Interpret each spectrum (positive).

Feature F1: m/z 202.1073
[57.070,61] <C4H9+>, [67.055,42] <C5H7+>, [69.070,90] <C5H9+>, [70.029,64] <C3H4NO+>, [70.065,58], [72.045,128] <C3H6NO+>, [72.081,49], [73.029,162] <C3H5O2+>, [84.081,57], [85.065,71] <C5H9O+>, [86.096,178] <C5H12N+>, [87.080,34] <C5H11O+>, [90.055,39] <C3H8NO2+>, [95.049,91] <C6H7O+>, [98.024,259] <C4H4NO2+>, [100.039,111] <C4H6NO2+>, [100.076,59], [101.060,39], [103.075,34] <C5H11O2+>, [112.076,33] <C6H10NO+>, [113.060,41] <C6H9O2+>, [116.034,293] <C4H6NO3+>, [124.076,307] <C7H10NO+>, [132.102,41] <C6H14NO2+>, [138.091,109], [142.086,360] <C7H12NO2+>, [146.081,94], [156.066,29], [156.102,85] <C8H14NO2+>, [156.138,223], [160.097,96] <C7H14NO3+>, [166.086,55] <C9H12NO2+>, [174.112,36] <C8H16NO3+>, [184.097,326] <C9H14NO3+>, [184.133,95], [202.107,1000] <C9H16NO4+ (precursor)>
Assignment: Level 2: pantothenic acid | C9H17NO5 | [M+H-H2O]+ | CC(C)(CO)C(O)C(=O)NCCC(=O)O. Belongs to Organic oxygen compounds / Organooxygen compounds. Retention 32 s.

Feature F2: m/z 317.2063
[70.066,151] <C4H8N+>, [72.081,43] <C4H10N+>, [84.045,33] <C4H6NO+>, [84.081,1000] <C5H10N+>, [86.096,171] <C5H12N+>, [100.076,125], [110.072,37], [116.071,59] <C5H10NO2+>, [128.071,38] <C6H10NO2+>, [129.103,38] <C6H13N2O+>, [130.086,643] <C6H12NO2+>, [133.032,40], [136.077,40], [201.034,56], [254.175,205] <C14H24NO3+>, [299.163,41], [300.180,32] <C15H26NO5+>, [317.205,389] <C15H29N2O5+ (precursor)>
Assignment: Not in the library, but it fragments like Lys-C8:0 (CCCCCCCC(=O)NC(CCCCN)C(=O)O) offset by +43.9898 = +CO2. 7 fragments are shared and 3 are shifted. Formula C15H28N2O5, [M+H]+. The link is tentative. Retention 32 s.

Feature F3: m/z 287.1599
[55.055,77] <C4H7+>, [60.066,39], [70.065,260] <C4H8N+>, [72.081,97] <C4H10N+>, [81.070,53] <C6H9+>, [82.066,51] <C5H8N+>, [84.045,51] <C4H6NO+>, [84.081,1000] <C5H10N+>, [86.096,68] <C5H12N+>, [87.044,89] <C4H7O2+>, [98.060,63] <C5H8NO+>, [101.060,72] <C5H9O2+>, [104.918,47], [112.076,68] <C6H10NO+>, [128.071,118] <C6H10NO2+>, [129.102,61] <C6H13N2O+>, [130.086,646] <C6H12NO2+>, [133.031,73], [142.086,107] <C7H12NO2+>, [142.122,52] <C8H16NO+>, [144.102,99] <C7H14NO2+>, [147.113,225] <C6H15N2O2+>, [158.093,68], [187.087,314] <C11H11N2O+>, [205.135,65], [227.139,128] <C11H19N2O3+>, [241.156,77] <C12H21N2O3+>, [287.161,497] <C13H23N2O5+ (precursor)>
Assignment: Ion C13H23N2O5+, likely [M+H]+ of C13H22N2O5; structure open. Likely class: Carboxylic acids and derivatives. Retention 36 s.

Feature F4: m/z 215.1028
[55.055,65] <C4H7+>, [70.065,569] <C4H8N+>, [72.081,558] <C4H10N+>, [84.081,231] <C5H10N+>, [86.096,96] <C5H12N+>, [98.060,55] <C5H8NO+>, [100.076,51] <C5H10NO+>, [112.112,72] <C7H14N+>, [115.087,55] <C5H11N2O+>, [116.071,1000] <C5H10NO2+>, [124.076,48] <C7H10NO+>, [126.091,127] <C7H12NO+>, [130.087,44] <C6H12NO2+>, [154.087,48] <C8H12NO2+>, [169.062,45] <C7H9N2O3+>, [170.081,69] <C8H12NO3+>, [196.133,49], [197.092,48] <C9H13N2O3+>, [198.076,498] <C9H12NO4+>, [198.112,156], [215.103,51] <C9H15N2O4+ (precursor)>
Assignment: Ion C9H15N2O4+, likely [M+H]+ of C9H14N2O4; structure open. Likely class: Carboxylic acids and derivatives. Retention 28 s.
Candidates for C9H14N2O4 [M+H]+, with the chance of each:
- 0.18 NC(=O)CCC(=O)N1CCCC1C(=O)O (in silico)
- 0.82 none of these

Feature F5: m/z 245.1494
[55.055,44] <C4H7+>, [70.065,147] <C4H8N+>, [72.081,18] <C4H10N+>, [84.044,40] <C4H6NO+>, [84.081,170] <C5H10N+>, [85.028,16] <C4H5O2+>, [86.060,41] <C4H8NO+>, [86.096,56] <C5H12N+>, [87.044,15], [98.060,20] <C5H8NO+>, [100.076,380] <C5H10NO+>, [101.060,183] <C5H9O2+>, [102.091,41] <C5H12NO+>, [112.075,17] <C6H10NO+>, [112.112,34] <C7H14N+>, [114.055,43] <C5H8NO2+>, [114.091,39] <C6H12NO+>, [116.071,73] <C5H10NO2+>, [118.086,145] <C5H12NO2+>, [126.055,17] <C6H8NO2+>, [127.086,17] <C6H11N2O+>, [128.070,38] <C6H10NO2+>, [128.107,45] <C7H14NO+>, [130.086,44] <C6H12NO2+>, [131.058,16], [145.097,44] <C6H13N2O2+>, [146.027,17], [154.086,16] <C8H12NO2+>, [182.117,45] <C10H16NO2+>, [186.077,18], [186.112,34] <C9H16NO3+>, [198.112,20] <C10H16NO3+>, [200.038,19], [200.128,170] <C10H18NO3+>, [228.123,21] <C11H18NO4+>, [245.149,1000] <C11H21N2O4+ (precursor)>
Assignment: Composition C11H21N2O4+; not identified further. Retention 27 s.

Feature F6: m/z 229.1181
[70.065,782] <C4H8N+>, [72.081,151] <C4H10N+>, [81.034,54] <C5H5O+>, [84.045,48] <C4H6NO+>, [84.081,1000] <C5H10N+>, [86.097,153] <C5H12N+>, [87.044,173] <C4H7O2+>, [98.060,119] <C5H8NO+>, [100.076,108] <C5H10NO+>, [101.060,52] <C5H9O2+>, [110.060,53] <C6H8NO+>, [112.076,193] <C6H10NO+>, [114.091,152] <C6H12NO+>, [116.071,612] <C5H10NO2+>, [124.039,174] <C6H6NO2+>, [126.055,161] <C6H8NO2+>, [128.071,51] <C6H10NO2+>, [129.102,51] <C6H13N2O+>, [130.086,45] <C6H12NO2+>, [142.050,50] <C6H8NO3+>, [154.086,94] <C8H12NO2+>, [166.087,116] <C9H12NO2+>, [168.102,94] <C9H14NO2+>, [182.081,104] <C9H12NO3+>, [182.117,94], [183.113,188] <C9H15N2O2+>, [184.043,96], [184.061,264] <C8H10NO4+>, [184.097,97] <C9H14NO3+>, [193.097,47] <C10H13N2O2+>, [210.075,173], [210.113,131], [211.108,174] <C10H15N2O3+>, [212.092,56] <C10H14NO4+>, [212.129,278], [229.118,688] <C10H17N2O4+ (precursor)>
Assignment: Composition C10H17N2O4+; not identified further. Likely class: Carboxylic acids and derivatives. Retention 27 s.

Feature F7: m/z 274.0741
[56.050,72] <C3H6N+>, [61.011,132] <C2H5S+>, [70.065,141] <C4H8N+>, [84.081,242] <C5H10N+>, [86.097,76] <C5H12N+>, [87.026,40], [89.042,74] <C4H9S+>, [104.053,190] <C4H10NS+>, [109.028,63] <C6H5O2+>, [110.060,33], [112.076,70] <C6H10NO+>, [116.071,73] <C5H10NO2+>, [130.086,103] <C6H12NO2+>, [133.032,441] <C5H9O2S+>, [153.066,86], [157.043,98], [162.055,227] <C9H8NO2+>, [164.071,106] <C9H10NO2+>, [171.076,167], [208.061,108] <C10H10NO4+>, [210.058,120] <C10H12NO2S+>, [256.063,1000] <C11H14NO4S+>, [257.067,71], [274.073,299] <C11H16NO5S+ (precursor)>
Assignment: Ion C11H16NO5S+, likely [M+H]+ of C11H15NO5S; structure open. Retention 33 s.
Candidates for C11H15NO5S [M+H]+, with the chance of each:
- 0.16 CSCCC(NC(=O)c1ccc(CO)o1)C(=O)O (in silico)
- 0.84 none of these

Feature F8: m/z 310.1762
[55.055,29] <C4H7+>, [70.065,377] <C4H8N+>, [72.081,41] <C4H10N+>, [84.045,33] <C4H6NO+>, [84.081,320] <C5H10N+>, [85.029,39] <C4H5O2+>, [86.097,34] <C5H12N+>, [95.061,86] <C5H7N2+>, [98.060,74] <C5H8NO+>, [101.060,30] <C5H9O2+>, [110.071,33] <C5H8N3+>, [116.070,118] <C5H10NO2+>, [120.081,82] <C8H10N+>, [122.071,125] <C6H8N3+>, [126.055,73] <C6H8NO2+>, [130.086,124] <C6H12NO2+>, [132.081,68] <C9H10N+>, [133.032,28], [136.061,144], [136.076,74] <C8H10NO+>, [166.087,41] <C9H12NO2+>, [180.102,63] <C10H14NO2+>, [195.114,30], [196.061,31] <C9H10NO4+>, [213.124,254] <C10H17N2O3+>, [219.150,111] <C13H19N2O+>, [237.160,149] <C13H21N2O2+>, [246.161,81] <C14H20N3O+>, [263.103,77], [264.127,34], [264.170,290] <C14H22N3O2+>, [265.120,29], [292.120,87], [293.114,67], [293.151,82], [310.177,1000] <C15H24N3O4+ (precursor)>
Assignment: Ion C15H24N3O4+, likely [M+H]+ of C15H23N3O4; structure open. Retention 29 s.
Candidates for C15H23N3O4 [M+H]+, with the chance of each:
- 0.48 Pro-Pro-Pro, O=C(O)C1CCCN1C(=O)C1CCCN1C(=O)C1CCCN1
- 0.52 none of these

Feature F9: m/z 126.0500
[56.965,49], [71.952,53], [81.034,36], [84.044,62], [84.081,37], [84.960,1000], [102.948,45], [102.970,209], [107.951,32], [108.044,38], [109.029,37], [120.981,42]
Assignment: Unassigned. Retention 36 s.

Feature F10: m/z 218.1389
[55.055,87] <C4H7+>, [70.065,56] <C4H8N+>, [72.081,1000] <C4H10N+>, [73.084,70], [74.060,69] <C3H8NO+>, [80.050,70] <C5H6N+>, [83.049,33], [84.045,47] <C4H6NO+>, [84.081,166] <C5H10N+>, [86.060,47] <C4H8NO+>, [86.097,38], [95.060,119], [100.076,67] <C5H10NO+>, [101.060,72] <C5H9O2+>, [112.076,47] <C6H10NO+>, [112.112,46] <C7H14N+>, [114.055,35], [116.071,59] <C5H10NO2+>, [118.086,83] <C5H12NO2+>, [126.055,54], [128.107,45] <C7H14NO+>, [130.086,41] <C6H12NO2+>, [130.123,94] <C7H16NO+>, [138.055,84] <C7H8NO2+>, [140.107,78] <C8H14NO+>, [142.123,244] <C8H16NO+>, [158.118,318] <C8H16NO2+>, [172.042,42], [172.061,35], [172.098,71] <C8H14NO3+>, [172.133,88] <C9H18NO2+>, [172.953,35], [174.102,332], [200.092,42], [200.128,84] <C10H18NO3+>, [218.138,327] <C10H20NO4+ (precursor)>
Assignment: Composition C10H20NO4+; not identified further. Likely class: Carboxylic acids and derivatives. Retention 27 s.

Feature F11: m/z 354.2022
[70.065,64] <C4H8N+>, [84.081,102] <C5H10N+>, [101.060,32] <C5H9O2+>, [116.070,36] <C5H10NO2+>, [125.071,27] <C6H9N2O+>, [130.087,44] <C6H12NO2+>, [191.118,59] <C11H15N2O+>, [291.170,586] <C16H23N2O3+>, [292.173,33], [309.181,95] <C16H25N2O4+>, [310.212,33] <C16H28N3O3+>, [354.203,1000] <C17H28N3O5+ (precursor)>
Assignment: Ion formula probably C17H28N3O5+. Retention 31 s.

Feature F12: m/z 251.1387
[55.055,487] <C4H7+>, [70.065,271] <C4H8N+>, [82.065,77] <C5H8N+>, [83.049,298] <C5H7O+>, [84.081,866] <C5H10N+>, [87.044,210] <C4H7O2+>, [101.060,1000] <C5H9O2+>, [110.071,266], [120.044,71] <C7H6NO+>, [120.081,194] <C8H10N+>, [121.064,80] <C8H9O+>, [123.092,98] <C7H11N2+>, [124.076,81] <C7H10NO+>, [128.070,72] <C6H10NO2+>, [130.087,204] <C6H12NO2+>, [135.092,94] <C8H11N2+>, [136.062,402], [136.076,107] <C8H10NO+>, [137.046,436], [148.076,71] <C9H10NO+>, [150.055,87] <C8H8NO2+>, [152.071,301] <C8H10NO2+>, [153.066,182] <C7H9N2O2+>, [153.102,988] <C8H13N2O+>, [154.086,79] <C8H12NO2+>, [161.071,196] <C9H9N2O+>, [168.065,99] <C8H10NO3+>, [172.039,82], [190.086,105] <C11H12NO2+>, [192.103,88] <C11H14NO2+>, [207.078,229], [207.113,85] <C11H15N2O2+>, [208.061,267], [208.097,252] <C11H14NO3+>, [235.108,98] <C12H15N2O3+>, [236.093,290]
Assignment: Composition C13H19N2O3+; not identified further. This ion alone may not settle the call. Retention 31 s.

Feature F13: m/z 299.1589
[55.055,104] <C4H7+>, [70.065,228] <C4H8N+>, [72.081,45] <C4H10N+>, [81.045,39] <C4H5N2+>, [82.065,44] <C5H8N+>, [84.081,614] <C5H10N+>, [87.044,60] <C4H7O2+>, [101.060,165] <C5H9O2+>, [110.071,198], [116.070,92] <C5H10NO2+>, [120.081,49] <C8H10N+>, [124.076,44] <C7H10NO+>, [126.091,54] <C7H12NO+>, [128.070,104] <C6H10NO2+>, [130.086,169] <C6H12NO2+>, [137.060,102] <C8H9O2+>, [138.055,40] <C7H8NO2+>, [152.071,119] <C8H10NO2+>, [156.077,103], [158.082,42] <C7H12NO3+>, [163.086,37] <C9H11N2O+>, [168.066,39] <C8H10NO3+>, [176.081,38], [181.097,107] <C9H13N2O2+>, [199.055,38], [199.109,44], [209.129,37] <C11H17N2O2+>, [227.139,41] <C11H19N2O3+>, [236.128,49] <C13H18NO3+>, [253.119,57] <C12H17N2O4+>, [253.154,109] <C13H21N2O3+>, [254.133,45], [280.117,43], [281.118,113], [281.149,78] <C14H21N2O4+>, [299.161,1000] <C14H23N2O5+ (precursor)>
Assignment: Composition C14H23N2O5+; not identified further. Retention 30 s.

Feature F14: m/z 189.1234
[55.055,34], [84.045,32], [84.081,215] <C5H10N+>, [84.960,31], [86.060,35], [86.097,1000] <C5H12N+>, [105.071,40], [126.092,111] <C7H12NO+>, [128.071,31], [130.086,47] <C6H12NO2+>, [130.123,178] <C7H16NO+>, [132.102,357] <C6H14NO2+>, [143.086,34], [143.118,291] <C7H15N2O+>, [146.060,111], [148.040,41], [161.060,61], [162.055,66], [170.063,32], [172.097,38], [189.126,53]
Assignment: Composition C8H17N2O3+; not identified further. Likely class: Carboxylic acids and derivatives. Retention 35 s.

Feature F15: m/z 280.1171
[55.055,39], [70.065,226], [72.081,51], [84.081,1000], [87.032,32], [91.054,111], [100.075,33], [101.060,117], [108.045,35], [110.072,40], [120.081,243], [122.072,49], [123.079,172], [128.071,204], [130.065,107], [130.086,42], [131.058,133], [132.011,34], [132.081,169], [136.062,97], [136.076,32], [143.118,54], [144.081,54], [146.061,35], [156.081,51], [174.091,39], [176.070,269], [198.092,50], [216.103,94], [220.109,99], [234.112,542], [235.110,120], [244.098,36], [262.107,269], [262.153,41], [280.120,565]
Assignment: Not annotated. Retention 32 s.

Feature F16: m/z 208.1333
[55.055,142] <C4H7+>, [83.049,75] <C5H7O+>, [84.081,87] <C5H10N+>, [91.054,27], [101.060,317] <C5H9O2+>, [107.049,44] <C7H7O+>, [108.081,760] <C7H10N+>, [119.049,50] <C8H7O+>, [120.081,58] <C8H10N+>, [149.060,113] <C9H9O2+>, [162.055,71], [162.091,63] <C10H12NO+>, [190.086,46], [208.133,1000] <C12H18NO2+ (precursor)>
Assignment: Composition C12H18NO2+; not identified further. Retention 34 s.

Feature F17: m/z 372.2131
[70.065,185] <C4H8N+>, [72.081,59] <C4H10N+>, [72.096,34], [84.081,313] <C5H10N+>, [105.902,30], [110.071,375] <C5H8N3+>, [112.087,35] <C5H10N3+>, [116.071,53] <C5H10NO2+>, [128.107,277] <C7H14NO+>, [129.102,50] <C6H13N2O+>, [130.087,69] <C6H12NO2+>, [147.113,60] <C6H15N2O2+>, [156.077,147] <C6H10N3O2+>, [178.086,48] <C10H12NO2+>, [220.800,34], [221.072,30], [229.156,39], [326.208,191] <C16H28N3O4+>, [372.213,1000] <C17H30N3O6+ (precursor)>
Assignment: Composition C17H30N3O6+; not identified further. Likely class: Carboxylic acids and derivatives. Retention 36 s.

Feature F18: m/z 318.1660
[70.065,66] <C4H8N+>, [84.045,52] <C4H6NO+>, [84.081,192] <C5H10N+>, [86.097,1000] <C5H12N+>, [130.086,85] <C6H12NO2+>, [189.123,159] <C8H17N2O3+>, [201.033,75], [243.134,61] <C11H19N2O4+>
Assignment: Ion C13H24N3O6+, likely [M+H]+ of C13H23N3O6; structure open. Retention 36 s.
Candidates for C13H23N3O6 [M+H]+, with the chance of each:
- 0.17 gamma-Glu-Leu-Gly, CC(C)CC(NC(=O)CCC(N)C(=O)O)C(=O)NCC(=O)O
- 0.83 none of these

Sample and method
Source: Mus musculus
Acquired on: Q Exactive
Sample: strain: C57BL/6N; time: pre sleep deprivation; extract: methanol-water (1:1); material: stool; method: C18 reverse phase, positive mode, Q Exactive; latitude and longitude as deposited: 42.06 N, 87.67 W; treatment: MV; sleep: sleep deprivation
Study: ONR Primary - Stool
